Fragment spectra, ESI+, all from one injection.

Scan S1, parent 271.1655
112.0758	100	C6H10NO+ (C7H13NO3 lost)
174.1127	15	C8H16NO3+ (C5H7NO lost)
225.1602	14	C12H21N2O2+ (CH2O2 lost)
253.1551	5	C13H21N2O3+ (H2O lost)
271.1658	64	C13H23N2O4+ (precursor)
ID: Likely formula C13H22N2O4 ([M+H]+, ion C13H23N2O4+). Likely class: Carboxylic acids and derivatives. (p = 0.98). Retention 1.5 min.

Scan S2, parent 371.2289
110.0713	2	C5H8N3+
129.1023	23	C6H13N2O+
130.0864	24	C6H12NO2+
147.1129	40	C6H15N2O2+
167.1543	2	C10H19N2+
197.1287	12	C10H17N2O2+ (C7H14N2O3 lost)
223.1444	2	C12H19N2O2+ (C5H12N2O3 lost)
224.0778	2
225.1239	2	C11H17N2O3+ (C6H14N2O2 lost)
371.2292	100	C17H31N4O5+ (precursor)
ID: Likely formula C17H30N4O5 ([M+H]+, ion C17H31N4O5+). Likely class: Polypeptides. (p = 0.96). Retention 0.8 min.
Ranked candidates for C17H30N4O5 [M+H]+: Pyroglutamylisoleucyllysine, CCC(C)C(NC(=O)C1CCC(=O)N1)C(=O)NC(CCCCN)C(=O)O 0.24; PyroGlu-Leu-Lys, CC(C)CC(NC(=O)C1CCC(=O)N1)C(=O)NC(CCCCN)C(=O)O 0.18; something else 0.58

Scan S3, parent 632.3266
101.0711	6	C4H9N2O+
127.0504	5	C5H7N2O2+
145.0610	4	C5H9N2O3+
173.0560	12	C6H9N2O4+
185.1653	5	C10H21N2O+
190.0825	12	C6H12N3O4+
213.1600	7	C11H21N2O2+
228.1345	6	C10H18N3O3+
255.1090	4	C10H15N4O4+
273.1193	5
283.1041	23	C11H15N4O5+
301.1147	100	C11H17N4O6+
302.1188	6
337.1509	7
354.1779	8	C15H24N5O5+
355.1618	17	C15H23N4O6+
369.1776	6	C16H25N4O6+
372.1884	27	C15H26N5O6+
382.1727	10
383.1567	19	C16H23N4O7+
400.1833	63
401.1868	7
468.2460	17
485.2721	14
513.2670	8	C22H37N6O8+ (C4H9NO3 lost)
ID: Likely formula C26H45N7O11 ([M+H]+, ion C26H46N7O11+). (p = 0.91). Retention 1.6 min.

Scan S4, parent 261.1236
107.0492	9	C7H7O+ (C7H10N2O2 lost)
136.0758	38	C8H10NO+ (C6H7NO2 lost)
147.0442	4	C9H7O2+ (C5H10N2O lost)
154.0739	2
155.0816	10	C7H11N2O2+ (C7H6O lost)
188.1071	2	C12H14NO+ (C2H3NO2 lost)
197.1286	5
233.1288	14	C13H17N2O2+ (CO lost)
261.1237	100	C14H17N2O3+ (precursor)
ID: [M+H]+ of C14H16N2O3. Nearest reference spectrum cyclo(tyrosyl-prolyl), O=C1C(Cc2ccc(O)cc2)N=C(O)C2CCCN12; the fit is partial, so an isomer is as likely. Belongs to Organic acids and derivatives > Carboxylic acids and derivatives. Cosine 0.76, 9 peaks. Retention 1.5 min.

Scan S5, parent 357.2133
116.0707	4	C5H10NO2+
129.1023	100	C6H13N2O+
130.0864	7	C6H12NO2+
147.1130	12	C6H15N2O2+
153.1388	18	C9H17N2+
181.1338	14	C10H17N2O+ (C6H12N2O4 lost)
182.1369	5
183.1495	8	C10H19N2O+ (C6H10N2O4 lost)
195.1130	4	C10H15N2O2+ (C6H14N2O3 lost)
209.1287	18	C11H17N2O2+ (C5H12N2O3 lost)
210.1324	6
211.1080	8	C10H15N2O3+ (C6H14N2O2 lost)
211.1442	5	C11H19N2O2+ (C5H10N2O3 lost)
222.1240	18	C11H16N3O2+ (C5H13NO3 lost)
223.1082	7	C11H15N2O3+ (C5H14N2O2 lost)
240.1345	76	C11H18N3O3+ (C5H11NO2 lost)
241.1380	6
244.1294	7	C10H18N3O4+ (C6H11NO lost)
245.1135	29	C10H17N2O5+ (C6H12N2 lost)
258.1452	27	C11H20N3O4+ (C5H9NO lost)
259.1292	6	C11H19N2O5+ (C5H10N2 lost)
339.1674	6
339.2032	7	C16H27N4O4+ (H2O lost)
357.2141	75	C16H29N4O5+ (precursor)
ID: Likely formula C16H28N4O5 ([M+H]+, ion C16H29N4O5+). (p = 0.72). Retention 0.6 min.

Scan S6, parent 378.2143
110.0713	18	C5H8N3+
116.0707	8	C5H10NO2+
124.0871	15	C6H10N3+
129.1024	35	C6H13N2O+
130.0864	12	C6H12NO2+
141.1022	8	C7H13N2O+
143.1180	6	C7H15N2O+
148.0605	7	C5H10NO4+
152.0570	6	C5H6N5O+
156.0770	18	C6H10N3O2+
167.1545	64	C10H19N2+
168.0770	36	C7H10N3O2+
195.1494	100	C11H19N2O+ (C7H9N3O3 lost)
201.1235	7	C9H17N2O3+ (C9H11N3O lost)
215.1392	11	C10H19N2O3+ (C8H9N3O lost)
216.1231	12	C10H18NO4+ (C8H10N4 lost)
223.1444	82	C12H19N2O2+ (C6H9N3O2 lost)
224.1477	6
231.1341	10	C10H19N2O4+ (C8H9N3 lost)
247.1192	8	C12H15N4O2+ (C6H13NO2 lost)
281.1613	28	C13H21N4O3+ (C5H7NO lost)
293.1497	35	C15H21N2O4+ (C3H7N3 lost)
294.1535	11
341.1710	35
342.1747	13
355.0591	11
360.2067	11
378.2142	81	C18H28N5O4+ (precursor)
ID: The ion is C18H28N5O4+. (p = 0.91). Retention 0.6 min.

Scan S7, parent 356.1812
110.0714	6	C5H8N3+
116.0708	7	C5H10NO2+
127.0868	6	C6H11N2O+
129.1023	51	C6H13N2O+
130.0863	4	C6H12NO2+
147.1130	9	C6H15N2O2+
153.1388	78	C9H17N2+
160.0606	7	C6H10NO4+ (C10H16N2O2 lost)
181.1337	69	C10H17N2O+ (C6H9NO5 lost)
209.1287	100	C11H17N2O2+ (C5H9NO4 lost)
210.1324	6
211.1081	5	C10H15N2O3+ (C6H11NO3 lost)
222.1240	10	C11H16N3O2+ (C5H10O4 lost)
240.1344	38	C11H18N3O3+ (C5H8O3 lost)
244.1295	6	C10H18N3O4+ (C6H8O2 lost)
258.1452	13	C11H20N3O4+ (C5H6O2 lost)
259.1292	33	C11H19N2O5+ (C5H7NO lost)
287.0329	7
315.0278	7
315.0954	12
356.1815	47	C16H26N3O6+ (precursor)
ID: Likely formula C16H25N3O6 ([M+H]+, ion C16H26N3O6+). (p = 0.95). Retention 0.6 min.

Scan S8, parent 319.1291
110.0714	2
116.0708	2	C5H10NO2+
120.0808	2	C8H10N+ (C8H9NO5 lost)
129.1024	2	C6H13N2O+ (C10H6O4 lost)
156.0769	1
209.0707	2	C13H9N2O+ (C3H10O4 lost)
211.0868	28	C13H11N2O+ (C3H8O4 lost)
212.0906	2
235.0870	1	C15H11N2O+ (CH8O4 lost)
237.1028	1	C15H13N2O+ (CH6O4 lost)
241.0975	5	C14H13N2O2+ (C2H6O3 lost)
247.0867	2	C16H11N2O+ (H8O4 lost)
265.0975	5	C16H13N2O2+ (3 H2O lost)
283.1081	3	C16H15N2O3+ (2 H2O lost)
301.1186	24	C16H17N2O4+ (H2O lost)
302.1219	3
319.1292	100	C16H19N2O5+ (precursor)
ID: Tentative composition C16H19N2O5+. (p = 0.65). Retention 1.5 min.

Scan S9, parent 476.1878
102.0551	10	C4H8NO2+
110.0712	4
116.0706	10	C5H10NO2+
126.0551	13	C6H8NO2+
129.1022	11	C6H13N2O+
130.0501	9	C5H8NO3+
133.0609	5
138.0551	100	C7H8NO2+
144.0656	30	C6H10NO3+
148.0605	99	C5H10NO4+
168.0657	46	C8H10NO3+
186.0763	43	C8H12NO4+
201.1232	4
244.0929	9
258.0973	10	C11H16NO6+
291.1193	5
301.1397	92	C13H21N2O6+ (C6H9NO5 lost)
302.1431	9
329.1347	28	C14H21N2O7+ (C5H9NO4 lost)
ID: Formula C19H29N3O11, ion [M+H]+. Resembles (anNAM)-Ae (CC(=O)NC1C2OCC(O2)C(O)C1OC(C)C(=O)NC(C)C(=O)NC(CCC(=O)O)C(=O)O) but not peak for peak; possibly an isomer. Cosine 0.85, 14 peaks. Retention 1.2 min.

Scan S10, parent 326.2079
116.0708	10	C5H10NO2+
118.0864	20	C5H12NO2+
126.0551	6	C6H8NO2+
153.1389	36	C9H17N2+ (C7H11NO4 lost)
181.0974	31	C9H13N2O2+ (C7H15NO2 lost)
181.1338	31	C10H17N2O+ (C6H11NO3 lost)
183.1495	33	C10H19N2O+ (C6H9NO3 lost)
195.1131	5	C10H15N2O2+ (C6H13NO2 lost)
209.0924	27	C10H13N2O3+ (C6H15NO lost)
209.1288	46	C11H17N2O2+ (C5H11NO2 lost)
211.1444	33	C11H19N2O2+ (C5H9NO2 lost)
213.1237	100	C10H17N2O3+ (C6H11NO lost)
214.1274	6
229.1551	73	C11H21N2O3+ (C5H7NO lost)
230.1589	4
261.0081	14
309.0115	8
326.2079	48	C16H28N3O4+ (precursor)
ID: Likely formula C16H27N3O4 ([M+H]+, ion C16H28N3O4+). (p = 0.98). Retention 1.7 min.

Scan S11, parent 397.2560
102.0551	1	C4H8NO2+
110.0713	6	C5H8N3+
112.0869	2	C5H10N3+
116.0706	2	C5H10NO2+
120.0808	1	C8H10N+
129.1023	5	C6H13N2O+
130.0499	2	C5H8NO3+
130.0864	2	C6H12NO2+
136.0758	2	C8H10NO+
147.1128	2	C6H15N2O2+
156.0770	3	C6H10N3O2+
167.1545	3	C10H19N2+
175.1191	8	C6H15N4O2+
185.0920	1	C8H13N2O3+
187.1191	2	C7H15N4O2+
195.1493	6	C11H19N2O+
201.1231	1	C9H17N2O3+ (C9H16N4O lost)
213.1234	2	C10H17N2O3+ (C8H16N4O lost)
223.1444	5	C12H19N2O2+ (C6H14N4O2 lost)
235.1554	2	C12H19N4O+ (C6H14N2O3 lost)
239.1140	2	C10H15N4O3+ (C8H18N2O lost)
283.1265	1
314.1825	20	C13H24N5O4+ (C5H9N lost)
337.2235	1	C17H29N4O3+ (CH4N2O lost)
368.2292	1	C17H30N5O4+ (CH3N lost)
379.2450	2	C18H31N6O3+ (H2O lost)
380.2298	9	C18H30N5O4+ (NH3 lost)
397.2562	100	C18H33N6O4+ (precursor)
ID: Likely formula C18H32N6O4 ([M+H]+, ion C18H33N6O4+). (p = 0.70). Retention 0.7 min.

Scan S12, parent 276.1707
120.0809	5	C8H10N+ (C7H12N2O2 lost)
129.1023	7	C6H13N2O+ (C9H9NO lost)
175.0868	5	C10H11N2O+ (C5H11NO lost)
193.9301	6
203.0816	4	C11H11N2O2+ (C4H11N lost)
211.9407	4
231.1494	10	C14H19N2O+ (CH3NO lost)
259.1444	100	C15H19N2O2+ (NH3 lost)
260.1478	8
276.1709	63	C15H22N3O2+ (precursor)
ID: Likely formula C15H21N3O2 ([M+H]+, ion C15H22N3O2+). Likely class: Carboxylic acids and derivatives. (p = 0.71). Retention 1.0 min.
Ranked candidates for C15H21N3O2 [M+H]+: 3-(4-aminobutyl)-6-benzylpiperazine-2,5-dione, NCCCCC1NC(=O)C(Cc2ccccc2)NC1=O 0.39; something else 0.61

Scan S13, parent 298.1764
110.0713	4	C5H8N3+ (C9H16O4 lost)
129.1023	7	C6H13N2O+ (C8H11NO3 lost)
167.1545	100	C10H19N2+ (C4H5NO4 lost)
168.1577	6
195.1494	75	C11H19N2O+ (C3H5NO3 lost)
196.1527	6
201.1235	43	C9H17N2O3+ (C5H7NO lost)
204.1132	5	C11H14N3O+ (C3H10O3 lost)
211.1445	7	C11H19N2O2+ (C3H5NO2 lost)
223.1444	67	C12H19N2O2+ (C2H5NO2 lost)
224.1479	5
226.1550	7	C11H20N3O2+ (C3H4O2 lost)
254.1500	12	C12H20N3O3+ (C2H4O lost)
257.0982	5
298.1762	46	C14H24N3O4+ (precursor)
ID: Tentative composition C14H24N3O4+. (p = 0.52). Retention 0.9 min.

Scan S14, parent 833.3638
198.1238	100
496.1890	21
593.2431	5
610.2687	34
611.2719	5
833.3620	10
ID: Unassigned. Retention 0.6 min.

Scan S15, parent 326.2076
116.0707	8	C5H10NO2+
183.1494	34	C10H19N2O+ (C6H9NO3 lost)
211.1444	37	C11H19N2O2+ (C5H9NO2 lost)
213.1236	100	C10H17N2O3+ (C6H11NO lost)
214.1273	6
326.2075	6	C16H28N3O4+ (precursor)
ID: Likely formula C16H27N3O4 ([M+H]+, ion C16H28N3O4+). (p = 1.00). Retention 1.0 min.
Ranked candidates for C16H27N3O4 [M+H]+: Ile-Pro-Pro, CCC(C)C(N)C(=O)N1CCCC1C(=O)N1CCCC1C(=O)O 0.47; Leu-Pro-Pro, CC(C)CC(N)C(=O)N1CCCC1C(=O)N1CCCC1C(=O)O 0.32; something else 0.21

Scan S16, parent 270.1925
183.1492	3	C10H19N2O+ (C2H5N3O lost)
210.1602	2	C11H20N3O+ (CH4N2O lost)
211.1441	40	C11H19N2O2+ (CH5N3 lost)
212.1477	2
253.1660	14	C12H21N4O2+ (NH3 lost)
270.1925	100	C12H24N5O2+ (precursor)
ID: Likely formula C12H23N5O2 ([M+H]+, ion C12H24N5O2+). (p = 0.99). Retention 0.8 min.
Ranked candidates for C12H23N5O2 [M+H]+: cyclo(L-Leu-Arg), CC(C)CC1NC(=O)C(CCCNC(=N)N)NC1=O 0.43; CCC(C)C1NC(=O)C(CCCNC(=N)N)NC1=O (in silico) 0.04; something else 0.53

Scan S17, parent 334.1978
187.1443	100	C9H19N2O2+ (C5H9NO4 lost)
188.1478	6
215.1394	29	C10H19N2O3+ (C4H9NO3 lost)
231.0979	4	C9H15N2O5+ (C5H13NO lost)
233.1501	4	C10H21N2O4+ (C4H7NO2 lost)
316.1871	16	C14H26N3O5+ (H2O lost)
ID: Likely formula C14H27N3O6 ([M+H]+, ion C14H28N3O6+). Likely class: Polypeptides. (p = 0.95). Retention 1.6 min.
Ranked candidates for C14H27N3O6 [M+H]+: Thr-Leu-Thr, CC(C)CC(NC(=O)C(N)C(C)O)C(=O)NC(C(=O)O)C(C)O 0.19; Thr-Ile-Thr, CCC(C)C(NC(=O)C(N)C(C)O)C(=O)NC(C(=O)O)C(C)O 0.11; something else 0.70

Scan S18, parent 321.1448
112.0758	100	C6H10NO+
129.1024	7	C6H13N2O+ (C10H8O4 lost)
138.0551	8	C7H8NO2+ (C9H13NO3 lost)
168.0657	5	C8H10NO3+ (C8H11NO2 lost)
173.1287	13	C8H17N2O2+ (C8H4O3 lost)
186.0763	6	C8H12NO4+ (C8H9NO lost)
223.1058	4
224.0920	20	C11H14NO4+ (C5H7NO lost)
275.1393	12	C15H19N2O3+ (CH2O2 lost)
276.1084	6
321.1448	44	C16H21N2O5+ (precursor)
ID: Likely formula C16H20N2O5 ([M+H]+, ion C16H21N2O5+). (p = 0.96). Retention 0.6 min.

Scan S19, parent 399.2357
110.0713	1	C5H8N3+
112.0870	1	C5H10N3+
115.0868	2	C5H11N2O+
116.0707	4	C5H10NO2+
129.0659	1	C5H9N2O2+
129.1022	2	C6H13N2O+
155.0816	1	C7H11N2O2+
158.0926	18	C6H12N3O2+
175.1191	13	C6H15N4O2+
197.1286	5	C10H17N2O2+
225.1237	1	C11H17N2O3+ (C6H14N4O2 lost)
268.1660	1	C13H22N3O3+ (C4H9N3O2 lost)
271.1765	1	C12H23N4O3+ (C5H8N2O2 lost)
286.1398	1	C12H20N3O5+ (C5H11N3 lost)
311.2078	3	C15H27N4O3+ (C2H4N2O2 lost)
315.1344	1
339.2033	3	C16H27N4O4+ (CH4N2O lost)
357.2133	1	C16H29N4O5+ (CH2N2 lost)
381.2247	1	C17H29N6O4+ (H2O lost)
381.2501	1
382.2089	3	C17H28N5O5+ (NH3 lost)
399.2355	100	C17H31N6O5+ (precursor)
ID: Likely formula C17H30N6O5 ([M+H]+, ion C17H31N6O5+). (p = 0.99). Retention 0.7 min.

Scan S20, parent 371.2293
127.0868	6	C6H11N2O+
129.1024	99	C6H13N2O+
132.1020	4	C6H14NO2+
155.0817	11	C7H11N2O2+
222.1241	28	C11H16N3O2+ (C6H15NO3 lost)
223.1082	8	C11H15N2O3+ (C6H16N2O2 lost)
240.1346	100	C11H18N3O3+ (C6H13NO2 lost)
241.1386	6
254.1503	4	C12H20N3O3+ (C5H11NO2 lost)
258.1452	30	C11H20N3O4+ (C6H11NO lost)
353.2188	7	C17H29N4O4+ (H2O lost)
371.2295	57	C17H31N4O5+ (precursor)
ID: The ion is C17H31N4O5+. (p = 1.00). Retention 1.6 min.

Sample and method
Organism: Variovorax sp. YR634
Mass spectrometer: Q Exactive
Preparation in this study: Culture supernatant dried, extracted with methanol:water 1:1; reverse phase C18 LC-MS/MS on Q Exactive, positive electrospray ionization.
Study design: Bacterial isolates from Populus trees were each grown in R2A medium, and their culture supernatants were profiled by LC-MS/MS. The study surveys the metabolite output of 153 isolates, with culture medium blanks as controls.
Strain: Variovorax sp. YR634
Material: culture supernatant
Extract: methanol-water (1:1)
Medium: R2A
Method: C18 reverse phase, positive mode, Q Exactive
Dataset: Populus trees 153 microbial isolates
